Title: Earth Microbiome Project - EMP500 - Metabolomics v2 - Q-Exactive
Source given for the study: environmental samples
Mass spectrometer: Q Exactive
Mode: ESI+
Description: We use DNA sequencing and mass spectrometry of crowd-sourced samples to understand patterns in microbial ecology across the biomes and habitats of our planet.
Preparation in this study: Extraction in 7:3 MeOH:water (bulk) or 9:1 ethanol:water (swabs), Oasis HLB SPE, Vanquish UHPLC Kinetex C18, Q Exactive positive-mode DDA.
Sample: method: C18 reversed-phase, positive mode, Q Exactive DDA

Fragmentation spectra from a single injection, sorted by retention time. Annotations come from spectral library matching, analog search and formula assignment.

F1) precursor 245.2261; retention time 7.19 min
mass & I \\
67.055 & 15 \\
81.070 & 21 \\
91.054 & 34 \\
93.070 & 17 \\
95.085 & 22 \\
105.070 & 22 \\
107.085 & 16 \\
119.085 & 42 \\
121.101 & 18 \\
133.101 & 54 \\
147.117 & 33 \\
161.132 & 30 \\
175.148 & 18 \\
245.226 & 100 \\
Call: The ion is C18H29+. Confidence 1.00.
Peak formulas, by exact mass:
67.055 C5H7+
81.070 C6H9+
91.054 C7H7+
93.070 C7H9+
95.085 C7H11+
105.070 C8H9+
107.085 C8H11+
119.085 C9H11+
121.101 C9H13+
133.101 C10H13+
147.117 C11H15+
161.132 C12H17+
175.148 C13H19+
245.226 C18H29+ precursor

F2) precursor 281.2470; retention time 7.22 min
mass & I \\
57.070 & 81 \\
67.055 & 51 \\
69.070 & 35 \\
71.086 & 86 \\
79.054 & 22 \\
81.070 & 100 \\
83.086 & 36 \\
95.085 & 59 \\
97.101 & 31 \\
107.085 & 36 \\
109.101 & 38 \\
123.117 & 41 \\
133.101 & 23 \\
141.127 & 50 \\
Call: The ion is C18H33O2+. Class: Fatty Acyls. Confidence 1.00.
Peak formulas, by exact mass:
57.070 C4H9+
67.055 C5H7+
69.070 C5H9+
71.086 C5H11+
79.054 C6H7+
81.070 C6H9+
83.086 C6H11+
95.085 C7H11+
97.101 C7H13+
107.085 C8H11+
109.101 C8H13+
123.117 C9H15+
133.101 C10H13+
141.127 C9H17O+

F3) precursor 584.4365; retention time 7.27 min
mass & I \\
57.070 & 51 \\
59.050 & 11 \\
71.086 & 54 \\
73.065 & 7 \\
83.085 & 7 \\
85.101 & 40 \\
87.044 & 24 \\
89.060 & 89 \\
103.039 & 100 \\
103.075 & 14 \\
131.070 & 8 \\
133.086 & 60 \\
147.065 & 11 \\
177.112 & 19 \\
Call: C29H62NO10+; most likely C29H58O10 as [M+NH4]+. No structure assigned. Class: Carboxylic acids and derivatives. Confidence 1.00.
Ranked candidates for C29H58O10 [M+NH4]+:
CCCCCCCCCCCCCOCCOCCOCCOCCOCCOCCOCCOCC(=O)O: 0.50
something else: 0.50
Peak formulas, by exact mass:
57.070 C4H9+
59.050 C3H7O+
71.086 C5H11+
73.065 C4H9O+
83.085 C6H11+
85.101 C6H13+
87.044 C4H7O2+
89.060 C4H9O2+
103.039 C4H7O3+
103.075 C5H11O2+
131.070 C6H11O3+
133.086 C6H13O3+
147.065 C6H11O4+
177.112 C8H17O4+

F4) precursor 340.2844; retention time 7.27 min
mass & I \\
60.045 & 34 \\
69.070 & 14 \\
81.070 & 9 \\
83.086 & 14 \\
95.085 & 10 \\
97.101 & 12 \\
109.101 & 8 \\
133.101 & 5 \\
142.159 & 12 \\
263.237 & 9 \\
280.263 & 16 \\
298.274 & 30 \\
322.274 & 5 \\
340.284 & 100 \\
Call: The ion is C20H38NO3+. Confidence 1.00.
Peak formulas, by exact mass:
60.045 C2H6NO+
69.070 C5H9+
81.070 C6H9+
83.086 C6H11+
95.085 C7H11+
97.101 C7H13+
109.101 C8H13+
133.101 C10H13+
142.159 C9H20N+
263.237 C18H31O+
280.263 C18H34NO+
298.274 C18H36NO2+
322.274 C20H36NO2+
340.284 C20H38NO3+ precursor

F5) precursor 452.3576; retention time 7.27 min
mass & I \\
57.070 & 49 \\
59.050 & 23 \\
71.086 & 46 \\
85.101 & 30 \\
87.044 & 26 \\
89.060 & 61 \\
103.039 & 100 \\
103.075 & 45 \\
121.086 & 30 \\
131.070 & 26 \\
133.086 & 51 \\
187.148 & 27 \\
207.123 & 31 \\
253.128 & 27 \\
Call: C23H50NO7+; most likely C23H46O7 as [M+NH4]+. No structure assigned. Class: Carboxylic acids and derivatives. Confidence 0.97.
Ranked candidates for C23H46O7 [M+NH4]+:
CCCCCCCCCCCCCOCCOCCOCCOCCOCC(=O)O: 0.30
CCCCCCCCCCCCCOC(=O)COCCOCCOCCOCCO: 0.18
something else: 0.52
Peak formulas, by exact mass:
57.070 C4H9+
59.050 C3H7O+
71.086 C5H11+
85.101 C6H13+
87.044 C4H7O2+
89.060 C4H9O2+
103.039 C4H7O3+
103.075 C5H11O2+
121.086 C5H13O3+
131.070 C6H11O3+
133.086 C6H13O3+
187.148 C14H19+
207.123 C9H19O5+
253.128 C10H21O7+

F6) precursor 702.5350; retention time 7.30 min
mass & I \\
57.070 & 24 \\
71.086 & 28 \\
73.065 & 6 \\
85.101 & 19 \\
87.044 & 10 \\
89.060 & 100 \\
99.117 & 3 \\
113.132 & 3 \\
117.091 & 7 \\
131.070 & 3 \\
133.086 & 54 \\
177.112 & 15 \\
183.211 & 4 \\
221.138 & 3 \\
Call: C35H76NO12+; most likely C35H72O12 as [M+NH4]+. No structure assigned. Class: Organooxygen compounds. Confidence 0.96.
Ranked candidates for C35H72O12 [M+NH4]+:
CCCCCCCCCCCCCOCCOCCOCCOCCOCCOCCOCCOCCOCCOCCOCCO: 0.30
CC(C)CCCCCCCCCCOCCOCCOCCOCCOCCOCCOCCOCCOCCOCCOCCO: 0.08
something else: 0.62
Peak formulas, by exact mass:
57.070 C4H9+
71.086 C5H11+
73.065 C4H9O+
85.101 C6H13+
87.044 C4H7O2+
89.060 C4H9O2+
117.091 C6H13O2+
133.086 C6H13O3+
177.112 C8H17O4+

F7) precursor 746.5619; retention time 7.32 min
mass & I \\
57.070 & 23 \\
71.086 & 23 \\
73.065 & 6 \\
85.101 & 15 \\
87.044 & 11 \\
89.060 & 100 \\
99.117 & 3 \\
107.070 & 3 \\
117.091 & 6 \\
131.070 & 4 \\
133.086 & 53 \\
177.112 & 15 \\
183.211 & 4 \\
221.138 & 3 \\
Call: C37H80NO13+; most likely C37H76O13 as [M+NH4]+. No structure assigned. Class: Organooxygen compounds. Confidence 0.98.
Ranked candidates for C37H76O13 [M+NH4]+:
CCCCCCCCCCCCCOCCOCCOCCOCCOCCOCCOCCOCCOCCOCCOCCOCCO: 0.30
CC(C)CCCCCCCCCCOCCOCCOCCOCCOCCOCCOCCOCCOCCOCCOCCOCCO: 0.06
something else: 0.64
Peak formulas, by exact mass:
57.070 C4H9+
71.086 C5H11+
73.065 C4H9O+
85.101 C6H13+
87.044 C4H7O2+
89.060 C4H9O2+
117.091 C6H13O2+
133.086 C6H13O3+
177.112 C8H17O4+

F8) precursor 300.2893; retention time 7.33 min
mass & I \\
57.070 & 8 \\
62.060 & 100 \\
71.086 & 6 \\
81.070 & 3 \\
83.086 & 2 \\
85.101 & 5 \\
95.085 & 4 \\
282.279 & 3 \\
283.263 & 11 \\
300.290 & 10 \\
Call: Putatively Palmitoylethanolamide (C18H37NO2, [M+H]+): C(CCCC)CCCCCCCCCCC(=O)NCCO Lipid shorthand: NAE 16:0. Chain isomers are possible. Compound class: Organic acids and derivatives / Carboximidic acids and derivatives.
Peak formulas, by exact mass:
57.070 C4H9+
62.060 C2H8NO+
71.086 C5H11+
81.070 C6H9+
83.086 C6H11+
85.101 C6H13+
95.085 C7H11+
282.279 C18H36NO+
283.263 C18H35O2+
300.290 C18H38NO2+ precursor

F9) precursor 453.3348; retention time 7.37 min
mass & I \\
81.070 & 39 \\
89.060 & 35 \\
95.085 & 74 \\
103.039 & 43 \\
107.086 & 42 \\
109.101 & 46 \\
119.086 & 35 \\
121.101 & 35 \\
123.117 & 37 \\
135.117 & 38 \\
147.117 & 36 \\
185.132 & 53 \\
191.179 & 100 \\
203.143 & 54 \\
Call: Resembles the [M+H-H2O]+ spectrum of Ursolic acid (CC1CCC2(C(=O)O)CCC3(C)C(=CCC4C5(C)CCC(O)C(C)(C)C5CCC43C)C2C1C, m/z 439.3571); the precursor differs by +O -H2. Ion formula C30H45O3+. The formula is firmer than the structure.
Peak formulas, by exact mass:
81.070 C6H9+
95.085 C7H11+
107.086 C8H11+
109.101 C8H13+
119.086 C9H11+
121.101 C9H13+
123.117 C9H15+
135.117 C10H15+
147.117 C11H15+
191.179 C14H23+
203.143 C14H19O+

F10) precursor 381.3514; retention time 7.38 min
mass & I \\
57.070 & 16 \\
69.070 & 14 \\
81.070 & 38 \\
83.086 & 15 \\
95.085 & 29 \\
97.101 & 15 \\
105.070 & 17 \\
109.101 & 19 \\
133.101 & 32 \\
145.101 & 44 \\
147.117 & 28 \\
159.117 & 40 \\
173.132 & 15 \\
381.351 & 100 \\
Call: The ion is C28H45+. Class: Steroids and steroid derivatives. Confidence 0.97.
Peak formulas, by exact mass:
57.070 C4H9+
69.070 C5H9+
81.070 C6H9+
83.086 C6H11+
95.085 C7H11+
97.101 C7H13+
105.070 C8H9+
109.101 C8H13+
133.101 C10H13+
145.101 C11H13+
147.117 C11H15+
159.117 C12H15+
173.132 C13H17+
381.351 C28H45+ precursor

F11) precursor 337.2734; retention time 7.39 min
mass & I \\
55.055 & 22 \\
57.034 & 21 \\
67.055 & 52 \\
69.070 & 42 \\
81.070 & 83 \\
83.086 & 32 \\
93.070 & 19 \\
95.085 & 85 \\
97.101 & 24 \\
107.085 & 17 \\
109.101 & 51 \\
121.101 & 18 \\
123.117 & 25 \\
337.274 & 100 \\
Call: The ion is C21H37O3+. Confidence 1.00.
Peak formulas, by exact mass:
55.055 C4H7+
57.034 C3H5O+
67.055 C5H7+
69.070 C5H9+
81.070 C6H9+
83.086 C6H11+
93.070 C7H9+
95.085 C7H11+
97.101 C7H13+
107.085 C8H11+
109.101 C8H13+
121.101 C9H13+
123.117 C9H15+
337.274 C21H37O3+ precursor

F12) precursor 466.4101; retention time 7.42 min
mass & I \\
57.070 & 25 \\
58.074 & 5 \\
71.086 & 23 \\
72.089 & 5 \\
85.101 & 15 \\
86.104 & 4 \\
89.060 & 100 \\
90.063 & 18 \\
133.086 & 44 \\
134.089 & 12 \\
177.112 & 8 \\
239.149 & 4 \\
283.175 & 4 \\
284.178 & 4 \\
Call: C25H56NO6+; most likely C25H52O6 as [M+NH4]+. No structure assigned. Class: Organooxygen compounds. Confidence 0.97.
Ranked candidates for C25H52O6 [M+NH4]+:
CCCCCCCCCCCCCCCOCCOCCOCCOCCOCCO: 0.55
something else: 0.45
Peak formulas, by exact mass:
57.070 C4H9+
71.086 C5H11+
85.101 C6H13+

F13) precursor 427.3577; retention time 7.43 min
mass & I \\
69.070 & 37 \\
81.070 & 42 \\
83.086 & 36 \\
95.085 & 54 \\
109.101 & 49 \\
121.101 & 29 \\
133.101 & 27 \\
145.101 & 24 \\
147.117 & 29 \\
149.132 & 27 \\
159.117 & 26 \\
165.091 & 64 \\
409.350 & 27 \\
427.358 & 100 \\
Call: Best ion formula, uncertain: C29H47O2+. Confidence 0.72.
Peak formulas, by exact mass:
69.070 C5H9+
81.070 C6H9+
83.086 C6H11+
95.085 C7H11+
109.101 C8H13+
121.101 C9H13+
133.101 C10H13+
145.101 C11H13+
147.117 C11H15+
149.132 C11H17+
159.117 C12H15+
165.091 C10H13O2+
427.358 C29H47O2+ precursor

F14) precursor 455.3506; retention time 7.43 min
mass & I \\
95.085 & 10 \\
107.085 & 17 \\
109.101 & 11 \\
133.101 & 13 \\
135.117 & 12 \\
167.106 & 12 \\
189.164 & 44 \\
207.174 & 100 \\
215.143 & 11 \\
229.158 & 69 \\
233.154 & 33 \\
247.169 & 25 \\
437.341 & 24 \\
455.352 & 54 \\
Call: The ion is C30H47O3+. Class: Prenol lipids. Confidence 1.00.
Peak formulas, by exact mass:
95.085 C7H11+
107.085 C8H11+
109.101 C8H13+
133.101 C10H13+
135.117 C10H15+
167.106 C10H15O2+
189.164 C14H21+
207.174 C14H23O+
215.143 C15H19O+
229.158 C16H21O+
233.154 C15H21O2+
247.169 C16H23O2+
437.341 C30H45O2+
455.352 C30H47O3+ precursor

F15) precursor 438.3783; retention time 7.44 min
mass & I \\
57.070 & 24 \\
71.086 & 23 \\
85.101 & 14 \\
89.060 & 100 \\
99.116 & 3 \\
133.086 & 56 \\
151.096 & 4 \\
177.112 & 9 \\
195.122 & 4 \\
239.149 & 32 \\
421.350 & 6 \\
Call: C23H52NO6+; most likely C23H48O6 as [M+NH4]+. No structure assigned. Class: Organooxygen compounds. Confidence 0.99.
Ranked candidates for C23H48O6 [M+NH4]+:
2-[2-[2-[2-(2-tridecoxyethoxy)ethoxy]ethoxy]ethoxy]ethanol, CCCCCCCCCCCCCOCCOCCOCCOCCOCCO: 0.30
something else: 0.70
Peak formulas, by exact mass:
57.070 C4H9+
71.086 C5H11+
85.101 C6H13+
151.096 C6H15O4+
239.149 C10H23O6+

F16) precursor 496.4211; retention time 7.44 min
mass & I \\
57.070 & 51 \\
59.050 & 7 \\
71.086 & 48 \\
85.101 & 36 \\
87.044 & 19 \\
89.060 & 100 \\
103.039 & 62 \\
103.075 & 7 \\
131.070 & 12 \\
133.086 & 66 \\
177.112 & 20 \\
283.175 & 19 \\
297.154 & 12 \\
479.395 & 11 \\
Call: C26H58NO7+; most likely C26H54O7 as [M+NH4]+. No structure assigned. Class: Organooxygen compounds. Confidence 0.98.
Ranked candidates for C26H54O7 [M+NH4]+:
3,6,9,12,15,18-Hexaoxadotriacontan-1-ol, CCCCCCCCCCCCCCOCCOCCOCCOCCOCCOCCO: 0.48
something else: 0.52
Peak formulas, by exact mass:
57.070 C4H9+
59.050 C3H7O+
71.086 C5H11+
85.101 C6H13+
87.044 C4H7O2+
103.039 C4H7O3+
103.075 C5H11O2+
131.070 C6H11O3+
283.175 C12H27O7+
479.395 C26H55O7+

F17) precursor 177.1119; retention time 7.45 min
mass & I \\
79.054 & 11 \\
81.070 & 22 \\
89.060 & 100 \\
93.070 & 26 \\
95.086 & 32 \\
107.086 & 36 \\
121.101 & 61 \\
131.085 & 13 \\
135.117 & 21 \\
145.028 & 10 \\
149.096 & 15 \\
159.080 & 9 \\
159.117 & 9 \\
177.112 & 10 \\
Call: The ion is C8H17O4+. Confidence 0.99.
Peak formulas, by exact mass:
79.054 C6H7+
81.070 C6H9+
89.060 C4H9O2+
93.070 C7H9+
95.086 C7H11+
177.112 C8H17O4+ precursor

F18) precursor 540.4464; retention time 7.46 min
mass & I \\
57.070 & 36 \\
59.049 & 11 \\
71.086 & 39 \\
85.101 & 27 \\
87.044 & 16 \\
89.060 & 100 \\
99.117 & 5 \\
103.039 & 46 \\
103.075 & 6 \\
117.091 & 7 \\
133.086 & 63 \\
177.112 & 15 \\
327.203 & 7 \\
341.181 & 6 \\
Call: C28H62NO8+; most likely C28H58O8 as [M+NH4]+. No structure assigned. Class: Organooxygen compounds. Confidence 0.99.
Ranked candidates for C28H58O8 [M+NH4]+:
CCCCCCCCCCCCCCOCCOCCOCCOCCOCCOCCOCCO: 0.48
something else: 0.52
Peak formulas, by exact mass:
57.070 C4H9+
59.049 C3H7O+
71.086 C5H11+
85.101 C6H13+
87.044 C4H7O2+
99.117 C7H15+
103.039 C4H7O3+
103.075 C5H11O2+
117.091 C6H13O2+

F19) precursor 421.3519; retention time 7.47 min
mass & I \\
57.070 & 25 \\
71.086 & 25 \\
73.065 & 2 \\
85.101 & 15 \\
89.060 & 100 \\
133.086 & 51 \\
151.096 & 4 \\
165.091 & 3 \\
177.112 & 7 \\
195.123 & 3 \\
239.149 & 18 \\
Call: C23H49O6+; most likely C23H48O6 as [M+H]+. No structure assigned. Class: Organooxygen compounds. Confidence 0.98.
Ranked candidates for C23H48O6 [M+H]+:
2-[2-[2-[2-(2-tridecoxyethoxy)ethoxy]ethoxy]ethoxy]ethanol, CCCCCCCCCCCCCOCCOCCOCCOCCOCCO: 0.48
something else: 0.52
Peak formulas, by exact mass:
57.070 C4H9+
71.086 C5H11+
85.101 C6H13+
151.096 C6H15O4+
239.149 C10H23O6+

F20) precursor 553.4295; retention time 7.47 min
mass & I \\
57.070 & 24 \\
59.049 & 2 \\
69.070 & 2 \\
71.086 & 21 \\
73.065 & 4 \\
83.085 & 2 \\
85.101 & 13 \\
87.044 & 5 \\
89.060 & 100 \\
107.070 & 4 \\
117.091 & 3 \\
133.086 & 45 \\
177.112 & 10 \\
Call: The ion is C29H61O9+. Class: Organooxygen compounds. Confidence 0.99.
Peak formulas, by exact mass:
57.070 C4H9+
71.086 C5H11+
73.065 C4H9O+
85.101 C6H13+
87.044 C4H7O2+
89.060 C4H9O2+
133.086 C6H13O3+
177.112 C8H17O4+

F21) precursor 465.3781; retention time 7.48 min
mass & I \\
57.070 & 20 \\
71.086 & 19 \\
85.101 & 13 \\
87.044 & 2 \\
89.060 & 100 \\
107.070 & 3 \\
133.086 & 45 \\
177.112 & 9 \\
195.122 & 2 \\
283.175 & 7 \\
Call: C25H53O7+; most likely C25H52O7 as [M+H]+. No structure assigned. Class: Organooxygen compounds. Confidence 0.97.
Ranked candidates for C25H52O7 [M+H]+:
CCCCCCCCCCCCCOCCOCCOCCOCCOCCOCCO: 0.30
CC(C)CCCCCCCCCCOCCOCCOCCOCCOCCOCCO: 0.12
something else: 0.58
Peak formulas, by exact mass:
57.070 C4H9+
71.086 C5H11+
85.101 C6H13+
283.175 C12H27O7+

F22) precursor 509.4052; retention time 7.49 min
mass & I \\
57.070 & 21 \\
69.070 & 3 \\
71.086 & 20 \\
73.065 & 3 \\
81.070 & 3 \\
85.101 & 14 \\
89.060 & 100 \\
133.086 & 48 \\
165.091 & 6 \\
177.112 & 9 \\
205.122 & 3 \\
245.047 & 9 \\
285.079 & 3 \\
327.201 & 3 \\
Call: C27H57O8+; most likely C27H56O8 as [M+H]+. No structure assigned. Class: Organooxygen compounds. Confidence 0.97.
Ranked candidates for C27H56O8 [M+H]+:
CCCCCCCCCCCCCOCCOCCOCCOCCOCCOCCOCCO: 0.30
CC(C)CCCCCCCCCCOCCOCCOCCOCCOCCOCCOCCO: 0.10
something else: 0.60
Peak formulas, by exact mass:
57.070 C4H9+
71.086 C5H11+
85.101 C6H13+
165.091 C10H13O2+

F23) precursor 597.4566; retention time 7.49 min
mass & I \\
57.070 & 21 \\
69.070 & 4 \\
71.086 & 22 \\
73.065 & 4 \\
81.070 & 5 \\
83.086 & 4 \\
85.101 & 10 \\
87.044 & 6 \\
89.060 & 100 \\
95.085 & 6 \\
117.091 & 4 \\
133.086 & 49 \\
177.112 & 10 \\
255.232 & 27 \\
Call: C31H65O10+; most likely C31H64O10 as [M+H]+. No structure assigned. Class: Organooxygen compounds. Confidence 0.96.
Ranked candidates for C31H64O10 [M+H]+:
CCCCCCCCCCCCCOCCOCCOCCOCCOCCOCCOCCOCCOCCO: 0.29
CC(C)CCCCCCCCCCOCCOCCOCCOCCOCCOCCOCCOCCOCCO: 0.06
CCCCCCCCCCC(C)COCCOCCOCCOCCOCCOCCOCCOCCOCCO: 0.03
something else: 0.62
Peak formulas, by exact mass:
57.070 C4H9+
71.086 C5H11+
81.070 C6H9+
85.101 C6H13+
87.044 C4H7O2+
89.060 C4H9O2+
95.085 C7H11+
133.086 C6H13O3+
177.112 C8H17O4+
255.232 C16H31O2+

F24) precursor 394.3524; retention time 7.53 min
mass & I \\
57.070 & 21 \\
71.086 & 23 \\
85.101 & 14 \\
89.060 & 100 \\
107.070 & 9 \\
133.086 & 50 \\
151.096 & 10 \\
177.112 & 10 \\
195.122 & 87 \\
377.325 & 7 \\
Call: C21H48NO5+; most likely C21H44O5 as [M+NH4]+. No structure assigned. Class: Organooxygen compounds. Confidence 0.99.
Ranked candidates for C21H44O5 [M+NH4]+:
2-[2-[2-(2-tridecoxyethoxy)ethoxy]ethoxy]ethanol, CCCCCCCCCCCCCOCCOCCOCCOCCO: 0.30
2-[2-[2-[2-(11-methyldodecoxy)ethoxy]ethoxy]ethoxy]ethanol, CC(C)CCCCCCCCCCOCCOCCOCCOCCO: 0.05
something else: 0.65
Peak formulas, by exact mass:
57.070 C4H9+
71.086 C5H11+
85.101 C6H13+
107.070 C4H11O3+
151.096 C6H15O4+
195.122 C8H19O5+
377.325 C21H45O5+

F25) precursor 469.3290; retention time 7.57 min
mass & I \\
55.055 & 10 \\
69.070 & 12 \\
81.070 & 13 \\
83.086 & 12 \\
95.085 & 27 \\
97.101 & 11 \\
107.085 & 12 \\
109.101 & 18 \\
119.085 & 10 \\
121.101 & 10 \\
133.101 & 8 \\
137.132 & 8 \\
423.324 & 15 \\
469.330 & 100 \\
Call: Formula C30H44O4 ([M+H]+), rings plus double bonds: 9. No structure assigned.
Peak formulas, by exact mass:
55.055 C4H7+
69.070 C5H9+
81.070 C6H9+
83.086 C6H11+
95.085 C7H11+
97.101 C7H13+
107.085 C8H11+
109.101 C8H13+
119.085 C9H11+
121.101 C9H13+
133.101 C10H13+
137.132 C10H17+
423.324 C29H43O2+
469.330 C30H45O4+ precursor

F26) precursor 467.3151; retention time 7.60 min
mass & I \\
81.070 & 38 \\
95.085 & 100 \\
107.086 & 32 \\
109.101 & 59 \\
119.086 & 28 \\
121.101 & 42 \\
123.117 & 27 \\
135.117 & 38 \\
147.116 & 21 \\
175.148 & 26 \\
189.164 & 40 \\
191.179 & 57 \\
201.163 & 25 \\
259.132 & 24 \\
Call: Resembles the [M+H-H2O]+ spectrum of enoxolone (CC1(C(=O)O)CCC2(C)CCC3(C)C(=CC(=O)C4C5(C)CCC(O)C(C)(C)C5CCC43C)C2C1, m/z 453.3363); the precursor differs by +O -H2. Ion formula C30H43O4+. Treat the relationship as a lead only.
Peak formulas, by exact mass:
81.070 C6H9+
95.085 C7H11+
107.086 C8H11+
109.101 C8H13+
119.086 C9H11+
121.101 C9H13+
123.117 C9H15+
135.117 C10H15+
147.116 C11H15+
175.148 C13H19+
189.164 C14H21+
201.163 C15H21+

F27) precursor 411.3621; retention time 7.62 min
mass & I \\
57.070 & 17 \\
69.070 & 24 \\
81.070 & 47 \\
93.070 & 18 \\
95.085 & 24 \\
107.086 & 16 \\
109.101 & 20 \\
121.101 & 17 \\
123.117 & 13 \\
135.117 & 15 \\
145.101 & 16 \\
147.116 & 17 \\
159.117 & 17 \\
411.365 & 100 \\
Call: Not annotated.

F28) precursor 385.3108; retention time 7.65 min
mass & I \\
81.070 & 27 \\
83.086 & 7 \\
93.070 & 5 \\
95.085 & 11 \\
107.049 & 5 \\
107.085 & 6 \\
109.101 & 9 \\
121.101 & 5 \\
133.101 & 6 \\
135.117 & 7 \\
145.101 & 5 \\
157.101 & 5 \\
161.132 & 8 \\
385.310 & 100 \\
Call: Best ion formula, uncertain: C26H41O2+. Confidence 0.80.
Peak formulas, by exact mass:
81.070 C6H9+
83.086 C6H11+
93.070 C7H9+
95.085 C7H11+
107.049 C7H7O+
107.085 C8H11+
109.101 C8H13+
121.101 C9H13+
133.101 C10H13+
135.117 C10H15+
145.101 C11H13+
157.101 C12H13+
161.132 C12H17+
385.310 C26H41O2+ precursor

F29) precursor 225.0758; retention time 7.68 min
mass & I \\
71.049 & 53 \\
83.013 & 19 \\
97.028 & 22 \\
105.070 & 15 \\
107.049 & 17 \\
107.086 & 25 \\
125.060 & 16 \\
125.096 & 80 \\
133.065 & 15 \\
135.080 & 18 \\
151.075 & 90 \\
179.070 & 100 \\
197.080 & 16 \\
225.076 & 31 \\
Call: The ion is C11H13O5+. Confidence 1.00.
Peak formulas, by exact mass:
71.049 C4H7O+
83.013 C4H3O2+
97.028 C5H5O2+
105.070 C8H9+
107.049 C7H7O+
107.086 C8H11+
125.060 C7H9O2+
125.096 C8H13O+
133.065 C9H9O+
135.080 C9H11O+
151.075 C9H11O2+
179.070 C10H11O3+
197.080 C10H13O4+
225.076 C11H13O5+ precursor

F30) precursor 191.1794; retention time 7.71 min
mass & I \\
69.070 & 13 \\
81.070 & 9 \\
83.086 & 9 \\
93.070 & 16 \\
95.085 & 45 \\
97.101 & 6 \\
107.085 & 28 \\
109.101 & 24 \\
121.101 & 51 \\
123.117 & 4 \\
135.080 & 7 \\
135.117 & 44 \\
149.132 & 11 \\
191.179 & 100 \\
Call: The ion is C14H23+. Confidence 1.00.
Peak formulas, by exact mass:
69.070 C5H9+
81.070 C6H9+
83.086 C6H11+
93.070 C7H9+
95.085 C7H11+
97.101 C7H13+
107.085 C8H11+
109.101 C8H13+
121.101 C9H13+
123.117 C9H15+
135.117 C10H15+
149.132 C11H17+
191.179 C14H23+ precursor

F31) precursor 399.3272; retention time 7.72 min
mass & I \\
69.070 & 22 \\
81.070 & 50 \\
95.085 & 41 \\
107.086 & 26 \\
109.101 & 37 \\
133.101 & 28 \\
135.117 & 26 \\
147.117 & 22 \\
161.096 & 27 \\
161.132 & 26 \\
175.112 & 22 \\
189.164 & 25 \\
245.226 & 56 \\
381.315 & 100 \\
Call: The ion is C27H43O2+. Class: Steroids and steroid derivatives. Confidence 1.00.
Ranked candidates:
CC(CCCC(C)(C)O)C1CCC2C3CC=C4CC(=O)C=CC4(C)C3CCC12C as [M+H]+: 0.29
CC(C)C(O)CCC(C)C1CCC2C3C=CC4=CC(=O)CCC4(C)C3CCC12C as [M+H]+: 0.11
9,10-seco-5,7,10(19),22-cholestatetraene-1,3-diol, C=C1C(=CC=C2CCCC3(C)C2CCC3C(C)C=CCC(C)C)CC(O)CC1O as [M+H]+: 0.06
C=C(C)CCCC(C)C1CCC2C3C(O)CC4=CC(=O)CCC4(C)C3CCC12C as [M+H]+: 0.03
7alpha,24-dihydroxycholest-4-en-3-one, CC(C)C(O)CCC(C)C1CCC2C3C(O)CC4=CC(=O)CCC4(C)C3CCC12C as [M+H-H2O]+: 0.03
something else: 0.48
Peak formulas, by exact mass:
69.070 C5H9+
81.070 C6H9+
95.085 C7H11+
107.086 C8H11+
109.101 C8H13+
133.101 C10H13+
135.117 C10H15+
147.117 C11H15+
161.096 C11H13O+
161.132 C12H17+
175.112 C12H15O+
189.164 C14H21+
245.226 C18H29+
381.315 C27H41O+

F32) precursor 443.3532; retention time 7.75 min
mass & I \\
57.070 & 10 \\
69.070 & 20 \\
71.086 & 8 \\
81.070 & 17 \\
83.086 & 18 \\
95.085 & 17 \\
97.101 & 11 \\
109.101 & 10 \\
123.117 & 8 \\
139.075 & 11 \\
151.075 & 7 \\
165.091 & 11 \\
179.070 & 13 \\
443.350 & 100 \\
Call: The ion is C29H47O3+. Confidence 0.99.
Peak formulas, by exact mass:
57.070 C4H9+
69.070 C5H9+
71.086 C5H11+
81.070 C6H9+
83.086 C6H11+
95.085 C7H11+
97.101 C7H13+
109.101 C8H13+
123.117 C9H15+
139.075 C8H11O2+
151.075 C9H11O2+
165.091 C10H13O2+
179.070 C10H11O3+
443.350 C29H47O3+ precursor

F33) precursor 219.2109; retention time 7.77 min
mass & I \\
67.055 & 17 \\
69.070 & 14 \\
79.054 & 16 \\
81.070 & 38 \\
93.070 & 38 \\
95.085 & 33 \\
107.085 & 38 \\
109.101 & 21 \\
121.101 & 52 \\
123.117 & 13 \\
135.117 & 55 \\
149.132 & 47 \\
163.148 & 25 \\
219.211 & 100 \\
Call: The ion is C16H27+. Confidence 1.00.
Peak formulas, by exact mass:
67.055 C5H7+
69.070 C5H9+
79.054 C6H7+
81.070 C6H9+
93.070 C7H9+
95.085 C7H11+
107.085 C8H11+
109.101 C8H13+
121.101 C9H13+
123.117 C9H15+
135.117 C10H15+
149.132 C11H17+
163.148 C12H19+
219.211 C16H27+ precursor
